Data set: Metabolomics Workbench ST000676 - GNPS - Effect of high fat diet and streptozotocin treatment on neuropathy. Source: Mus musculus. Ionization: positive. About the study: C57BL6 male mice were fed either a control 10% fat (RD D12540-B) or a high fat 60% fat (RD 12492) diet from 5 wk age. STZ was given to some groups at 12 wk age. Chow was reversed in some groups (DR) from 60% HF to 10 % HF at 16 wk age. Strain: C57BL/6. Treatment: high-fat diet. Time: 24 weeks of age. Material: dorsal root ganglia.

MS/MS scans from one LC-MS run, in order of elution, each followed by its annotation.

{"Spectrum": "F1", "RtS": 543, "ParentMz": 728.5583, "Z": "1+", "moz": [292.2938, 305.2836, 310.3120, 337.2769, 339.2882, 390.2809, 462.3022, 587.5276, 587.5466, 612.6179, 663.4024, 687.4406, 710.5626, 710.5964, 710.7061, 711.5741, 711.6154, 728.5659], "int": [9, 10, 13, 12, 250, 140, 25, 24, 67, 11, 18, 12, 32, 14, 12, 16, 9, 999], "ann": ["", "C21H37O+", "", "", "C21H39O3+", "C27H36NO+", "", "", "", "", "", "", "", "", "", "", "", "C41H79NO7P+ (precursor)"]}
ID: C41H78NO7P, [M+H]+: PE O-36:3 or an isomer (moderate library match). Class: ether phosphatidylethanolamine.

{"Spectrum": "F2", "RtS": 551, "ParentMz": 860.6406, "Z": "1+", "moz": [184.0717, 185.0732, 601.5340, 675.6277, 680.6129, 717.6720, 718.6755, 719.6783], "int": [416, 56, 30, 972, 31, 76, 82, 999], "ann": ["", "", "", "C44H83O4+ (C3H8NO6P lost)", "", "", "C46H88NO4+ (CH3O6P lost)", ""]}
ID: Level 3: PS 41:1 | C47H90NO10P | [M+H]+. Only the total of carbons and double bonds is known.

{"Spectrum": "F3", "RtS": 559, "ParentMz": 966.8392, "Z": "1+", "moz": [264.2688, 530.5204, 542.4684, 548.5384, 566.5480, 948.8231, 966.8302], "int": [105, 66, 42, 204, 36, 999, 648], "ann": ["C18H34N+", "", "", "C36H70NO2+", "", "C58H110NO8+ (H2O lost)", "C58H112NO9+ (precursor)"]}
ID: Likely formula C58H111NO9 ([M+H]+, ion C58H112NO9+). (p = 0.96).
Candidates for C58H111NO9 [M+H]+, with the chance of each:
- CCCCCCCCCCCCCC=CC(O)C(COC1OC(CO)C(O)C(O)C1OC(=O)CCCCCCCCCCCCCCC)NC(=O)CCCCCCCCCCCCCCCCC (in silico): 17%
- CCCCCCCCCCCCCC=CC(O)C(COC1OC(COC(=O)CCCCCCCCCCCCCCC)C(O)C(O)C1O)NC(=O)CCCCCCCCCCCCCCCCC (in silico): 3%
- other: 80%

{"Spectrum": "F4", "RtS": 561, "ParentMz": 722.6635, "Z": "1+", "moz": [337.2751, 339.2886, 423.3835, 425.4006, 607.5639, 687.6305, 705.6484, 722.6663], "int": [141, 213, 290, 211, 46, 999, 75, 861], "ann": ["C21H37O3+", "C21H39O3+", "C27H51O3+", "C27H53O3+", "C39H75O4+ (C6H13NO lost)", "C45H83O4+ (H2O + NH3 lost)", "", "C45H88NO5+ (precursor)"]}
ID: Lipid: DG 42:2 (C45H84O5, [M+NH4]+).

{"Spectrum": "F5", "RtS": 569, "ParentMz": 566.5867, "Z": "1+", "moz": [282.3169, 370.3675, 482.5696, 520.5829, 548.5806, 566.5895], "int": [70, 22, 18, 356, 150, 999], "ann": ["C19H40N+", "C23H48NO2+ (C14H28 lost)", "", "C36H74N+ (CH2O2 lost)", "", "C37H76NO2+ (precursor)"]}
ID: Likely formula C37H75NO2 ([M+H]+, ion C37H76NO2+). (p = 0.95)

{"Spectrum": "F6", "RtS": 579, "ParentMz": 790.6924, "Z": "1+", "moz": [184.0725, 313.2768, 337.2734, 339.2913, 491.4103, 493.4243, 495.4438, 517.4249, 519.4413, 521.4564, 545.4578, 547.4728, 549.4853, 573.4877, 575.5032, 577.5190, 601.5181, 603.5390, 605.5519, 755.6564, 773.6719, 790.6945], "int": [20, 12, 13, 10, 131, 149, 38, 154, 109, 21, 62, 102, 32, 83, 306, 11, 63, 68, 270, 13, 41, 999], "ann": ["", "", "C21H37O3+", "", "C31H55O4+", "C31H57O4+", "C31H59O4+", "C33H57O4+", "C33H59O4+", "C33H61O4+", "C35H61O4+", "C35H63O4+", "C35H65O4+", "C37H65O4+", "C37H67O4+", "", "C39H69O4+ (C10H23NO2 lost)", "", "C39H73O4+ (C10H19NO2 lost)", "C49H87O5+ (H2O + NH3 lost)", "", "C49H92NO6+ (precursor)"]}
ID: Composition C49H92NO6+; not identified further. Class: Glycerolipids. (p = 1.00)

{"Spectrum": "F7", "RtS": 579, "ParentMz": 866.7207, "Z": "1+", "moz": [233.1902, 337.2773, 545.4587, 547.4735, 569.4564, 571.4724, 573.4831, 595.4733, 597.4868, 599.5052, 601.5412, 623.5128, 683.5917, 806.6344, 807.5804, 807.6223, 831.6885, 849.7054, 866.7252], "int": [8, 11, 62, 35, 137, 38, 11, 15, 15, 239, 7, 12, 9, 8, 9, 9, 13, 94, 999], "ann": ["", "", "", "C35H63O4+", "C37H61O4+", "C37H63O4+", "", "C39H63O4+", "C39H65O4+", "C39H67O4+", "", "", "", "", "", "", "C55H91O5+ (H2O + NH3 lost)", "", "C55H96NO6+ (precursor)"]}
ID: Composition C55H96NO6+; not identified further. Class: Glycerolipids. (p = 0.99)

{"Spectrum": "F8", "RtS": 587, "ParentMz": 942.7520, "Z": "1+", "moz": [203.1780, 227.1756, 269.2329, 293.2188, 311.2593, 337.2739, 385.2762, 595.4821, 597.4848, 599.5176, 601.5407, 605.5464, 621.4912, 623.5072, 645.4954, 647.5005, 647.5352, 664.7196, 671.4909, 671.5102, 795.7377, 874.7068, 907.7393, 925.6921, 925.7301, 925.7673, 925.8102, 939.7864, 942.7639], "int": [7, 5, 7, 7, 29, 6, 6, 5, 121, 13, 6, 7, 107, 17, 19, 15, 7, 5, 18, 10, 11, 9, 9, 11, 29, 7, 8, 13, 999], "ann": ["C15H23+", "", "", "", "C19H35O3+", "C21H37O3+", "", "", "C39H65O4+", "C43H67O+", "C36H73O6+", "C39H73O4+", "", "", "C39H67NO6+•", "C43H67O4+", "C44H71O3+", "", "C44H65NO4+•", "", "C57H95O+ (C4H5NO5 lost)", "C60H92NO3+ (CH8O3 lost)", "", "", "C61H97O6+ (NH3 lost)", "", "", "", "C61H100NO6+ (precursor)"]}
ID: Composition C61H100NO6+; not identified further. Class: Glycerolipids. (p = 0.99)

{"Spectrum": "F9", "RtS": 594, "ParentMz": 856.7406, "Z": "1+", "moz": [261.2216, 263.2361, 337.2689, 339.2881, 420.4236, 547.4731, 557.4543, 559.4714, 561.4861, 571.4785, 573.4879, 575.5012, 578.6191, 578.6602, 583.4678, 585.4885, 587.5054, 597.4896, 599.5059, 601.5226, 613.4937, 761.5078, 791.5557, 821.7076, 827.7225, 839.7152, 854.0151, 856.7411], "int": [11, 5, 7, 9, 9, 14, 19, 156, 111, 46, 45, 13, 6, 9, 18, 52, 22, 83, 89, 21, 7, 7, 14, 14, 7, 101, 6, 999], "ann": ["C18H29O+", "", "", "C21H39O3+", "", "C35H63O4+", "C36H61O4+", "C36H63O4+", "C36H65O4+", "", "C37H65O4+", "C37H67O4+", "", "C40H84N+", "", "C38H65O4+", "C38H67O4+", "C39H65O4+", "C39H67O4+", "C39H69O4+", "", "", "", "", "", "C54H95O6+ (NH3 lost)", "", "C54H98NO6+ (precursor)"]}
ID: Composition C54H98NO6+; not identified further. Class: Glycerolipids. (p = 1.00)

{"Spectrum": "F10", "RtS": 600, "ParentMz": 920.7682, "Z": "1+", "moz": [203.1783, 269.2264, 287.2360, 337.2741, 339.2894, 573.4856, 599.5038, 601.5223, 621.4901, 623.5051, 625.5179, 885.7390, 903.7455, 920.7726], "int": [12, 14, 21, 36, 11, 26, 346, 111, 51, 169, 31, 14, 150, 999], "ann": ["", "C20H29+", "C20H31O+", "C21H37O3+", "", "C37H65O4+", "C39H67O4+", "", "C41H65O4+", "C41H67O4+", "C41H69O4+", "", "C59H99O6+ (NH3 lost)", "C59H102NO6+ (precursor)"]}
ID: Composition C59H102NO6+; not identified further. Class: Glycerolipids. (p = 0.99)

{"Spectrum": "F11", "RtS": 613, "ParentMz": 482.5287, "Z": "1+", "moz": [118.1219, 160.1692, 272.2964, 282.3160, 286.3096, 300.3266, 310.3453, 312.3641, 328.3573, 340.3941, 352.3965, 354.4118, 356.3860, 370.4086, 394.4413, 412.4528, 482.5305], "int": [10, 11, 10, 309, 47, 105, 12, 20, 17, 19, 51, 10, 17, 13, 40, 12, 999], "ann": ["", "", "", "C19H40N+", "C18H40NO+ (C14H28 lost)", "C19H42NO+ (C13H26 lost)", "", "C21H46N+ (C11H22O lost)", "C21H46NO+ (C11H22 lost)", "C23H50N+ (C9H18O lost)", "", "", "", "", "C27H56N+ (C5H12O lost)", "", "C32H68NO+ (precursor)"]}
ID: Composition C32H68NO+; not identified further. (p = 0.99)

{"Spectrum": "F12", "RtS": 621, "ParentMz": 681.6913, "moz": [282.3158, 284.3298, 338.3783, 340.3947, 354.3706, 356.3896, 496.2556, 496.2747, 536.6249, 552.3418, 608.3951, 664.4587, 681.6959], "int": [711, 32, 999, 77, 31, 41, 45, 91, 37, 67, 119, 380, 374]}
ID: No confident match or formula.

{"Spectrum": "F13", "RtS": 623, "ParentMz": 965.8264, "Z": "1+", "moz": [59.0621, 536.5930, 537.6378, 576.5052, 601.5357, 864.7623, 880.7202, 880.7543, 880.8129, 905.7246, 905.7867, 907.7356, 907.7590, 907.7921, 955.7328, 955.8091, 965.8251], "int": [49, 57, 47, 39, 100, 36, 260, 685, 97, 55, 92, 37, 37, 37, 63, 38, 999], "ann": ["", "", "", "", "C43H69O+", "C60H98NO2+ (CH11NO4 lost)", "C55H96N2O6+•", "C60H98NO3+ (CH11NO3 lost)", "C58H106NO4+ (C3H3NO2 lost)", "", "C59H103NO5+•", "", "", "C58H103N2O5+ (C3H6O lost)", "", "", "C61H109N2O6+ (precursor)"]}
ID: Composition C61H109N2O6+; not identified further. This ion alone may not settle the call. (p = 0.95)

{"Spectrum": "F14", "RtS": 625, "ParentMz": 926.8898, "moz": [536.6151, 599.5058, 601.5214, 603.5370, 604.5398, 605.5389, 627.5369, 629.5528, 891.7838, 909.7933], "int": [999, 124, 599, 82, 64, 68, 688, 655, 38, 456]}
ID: No confident match or formula.

{"Spectrum": "F15", "RtS": 635, "ParentMz": 902.8171, "Z": "1+", "moz": [265.2520, 339.2896, 575.5037, 577.5200, 601.5190, 603.5334, 604.5748, 604.9521, 605.3285, 605.5365, 605.7278, 629.5513, 867.7816, 885.7909, 899.9372, 902.8173], "int": [86, 88, 65, 61, 233, 999, 127, 107, 255, 213, 121, 108, 36, 349, 69, 612], "ann": ["C18H33O+", "C21H39O3+", "C37H67O4+", "C37H69O4+", "C39H69O4+", "C39H71O4+", "", "", "", "C38H71NO4+•", "", "C41H73O4+", "", "C57H105O6+ (NH3 lost)", "", "C57H108NO6+ (precursor)"]}
ID: Composition C57H108NO6+; not identified further. Class: Glycerolipids. (p = 1.00)

{"Spectrum": "F16", "RtS": 657, "ParentMz": 836.8063, "Z": "1+", "moz": [537.5252, 551.5037, 563.5361, 565.5538, 577.5197, 591.5697, 819.7768, 836.7977], "int": [539, 53, 999, 147, 164, 60, 175, 946], "ann": ["C35H69O3+", "C35H67O4+", "C37H71O3+", "C37H73O3+", "", "", "", "C53H106NO5+ (precursor)"]}
ID: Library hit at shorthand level: TG O-50:1 | C53H102O5 | [M+NH4]+. Belongs to ether triacylglycerol.

{"Spectrum": "F17", "RtS": 665, "ParentMz": 958.8781, "Z": "1+", "moz": [573.4928, 575.4993, 601.5209, 603.5391, 605.5535, 629.5369, 629.5605, 631.5681, 633.5851, 635.6044, 657.5861, 659.5988, 661.6144, 685.6149, 687.6306, 941.8574, 958.8826], "int": [13, 19, 173, 51, 8, 12, 22, 40, 13, 9, 38, 252, 183, 30, 18, 49, 999], "ann": ["", "C37H67O4+", "C39H69O4+", "", "", "", "", "C41H75O4+", "C41H77O4+", "", "", "C43H79O4+", "C43H81O4+", "C45H81O4+", "C45H83O4+", "C61H113O6+ (NH3 lost)", "C61H116NO6+ (precursor)"]}
ID: Composition C61H116NO6+; not identified further. Class: Glycerolipids. (p = 1.00)

{"Spectrum": "F18", "RtS": 669, "ParentMz": 746.6811, "Z": "1+", "moz": [184.0725, 339.2889, 369.3515, 605.5493, 631.5697, 729.7618, 746.6817], "int": [210, 33, 999, 732, 77, 30, 565], "ann": ["", "", "C27H45+", "C42H71NO+•", "", "", "C51H88NO2+ (precursor)"]}
ID: Composition C51H88NO2+; not identified further. Class: Steroids and steroid derivatives. (p = 1.00)
